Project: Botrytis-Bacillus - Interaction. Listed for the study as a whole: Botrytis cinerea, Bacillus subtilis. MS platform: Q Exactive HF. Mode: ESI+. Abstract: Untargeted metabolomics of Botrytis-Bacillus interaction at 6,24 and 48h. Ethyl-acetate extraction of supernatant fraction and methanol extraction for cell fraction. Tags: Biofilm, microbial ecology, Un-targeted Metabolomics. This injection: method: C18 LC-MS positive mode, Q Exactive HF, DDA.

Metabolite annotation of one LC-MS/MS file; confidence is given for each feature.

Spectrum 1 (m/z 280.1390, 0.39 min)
69.0341 8 C4H5O+
70.0657 19 C4H8N+
72.0814 69 C4H10N+
81.0340 5 C5H5O+
84.0449 11 C4H6NO+
84.0813 43 C5H10N+
85.0290 15 C4H5O2+
86.0970 34 C5H12N+
87.0322 11
91.0545 11 C7H7+
97.0289 17 C5H5O2+
102.0919 11 C5H12NO+
114.0915 7 C6H12NO+
116.0704 6 C5H10NO2+
118.0865 33 C5H12NO2+
120.0810 46 C8H10N+
127.0393 17 C6H7O3+
129.1028 15
130.0650 7 C9H8N+
130.0863 30 C6H12NO2+
131.0573 9
132.0808 7 C9H10N+
133.0617 6
143.0573 8
150.0912 6 C9H12NO+
156.0797 9
161.0682 10
196.0968 8 C10H14NO3+ (CH8O4 lost)
198.1122 29 C10H16NO3+ (CH6O4 lost)
216.1029 6
216.1231 100 C10H18NO4+ (CH2O2 + H2O lost)
220.2199 14
234.1116 27
234.1339 12 C10H20NO5+ (CH2O2 lost)
244.1180 75 C11H18NO5+ (2 H2O lost)
262.1299 80 C11H20NO6+ (H2O lost)
Annotation: C11H22NO7+; most likely C11H21NO7 as [M+H]+. No structure assigned. Likely class: Carboxylic acids and derivatives. Confidence 0.96.
Chance of each structure for C11H21NO7 [M+H]+: 0.12 CC(C)C(NCC(=O)C(O)C(O)C(O)CO)C(=O)O | 0.08 N-(1-Deoxy-1-fructosyl)valine, CC(C)C(NCC1(O)OC(CO)C(O)C1O)C(=O)O | 0.06 N-(1-deoxy-fructopyranos-1-yl)-valine betaine, CC(C)C(NCC1(O)OCC(O)C(O)C1O)C(=O)O | 0.05 CC(C)C(NC(C=O)C(O)C(O)C(O)CO)C(=O)O | 0.69 not listed

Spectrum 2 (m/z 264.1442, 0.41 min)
57.0344 9 C3H5O+
69.0341 16 C4H5O+
70.0658 23 C4H8N+
72.0815 8 C4H10N+
73.0288 10 C3H5O2+
84.0449 12 C4H6NO+
84.0813 26 C5H10N+
85.0289 19 C4H5O2+
86.0969 59 C5H12N+
87.1004 10
88.0400 14 C3H6NO2+
91.0546 23 C7H7+
97.0288 16 C5H5O2+
99.0445 12 C5H7O2+
105.0703 42 C8H9+
108.0447 8 C6H6NO+
110.0714 11
120.0810 85 C8H10N+
127.0394 8 C6H7O3+
129.1021 11
130.0655 18 C9H8N+
130.0863 7 C6H12NO2+
131.0578 18
132.0808 100 C9H10N+
134.0967 20 C9H12N+
144.0810 32 C10H10N+
144.1016 9 C7H14NO2+
156.0792 9
162.0915 19 C10H12NO+
164.1072 8 C10H14NO+
182.1177 25 C10H16NO2+ (CH6O4 lost)
200.1280 83 C10H18NO3+ (CH2O2 + H2O lost)
218.0479 10
218.1393 13 C10H20NO4+ (CH2O2 lost)
228.1229 57 C11H18NO4+ (2 H2O lost)
246.1343 38 C11H20NO5+ (H2O lost)
Annotation: C11H22NO6+; most likely C11H21NO6 as [M+H]+. No structure assigned. Confidence 0.95.
Chance of each structure for C11H21NO6 [M+H]+: 0.45 CC(C)CC(NCC(=O)C(O)C(O)CO)C(=O)O | 0.10 CCC(C)C(NCC(=O)C(O)C(O)CO)C(=O)O | 0.45 not listed

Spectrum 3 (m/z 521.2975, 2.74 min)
70.0657 8 C4H8N+
86.0969 100 C5H12N+
102.0554 7 C4H8NO2+
120.0810 75 C8H10N+
132.1019 10 C6H14NO2+
197.1300 15
233.1645 30 C14H21N2O+
243.1345 30 C11H19N2O4+
249.1248 12 C13H17N2O3+
261.1599 15 C15H21N2O2+
277.1192 11 C14H17N2O4+
295.1299 6 C14H19N2O5+
303.3096 6
303.3400 6
318.2155 6
Annotation: C26H41N4O7+; most likely C26H40N4O7 as [M+H]+. No structure assigned. Confidence 0.98.
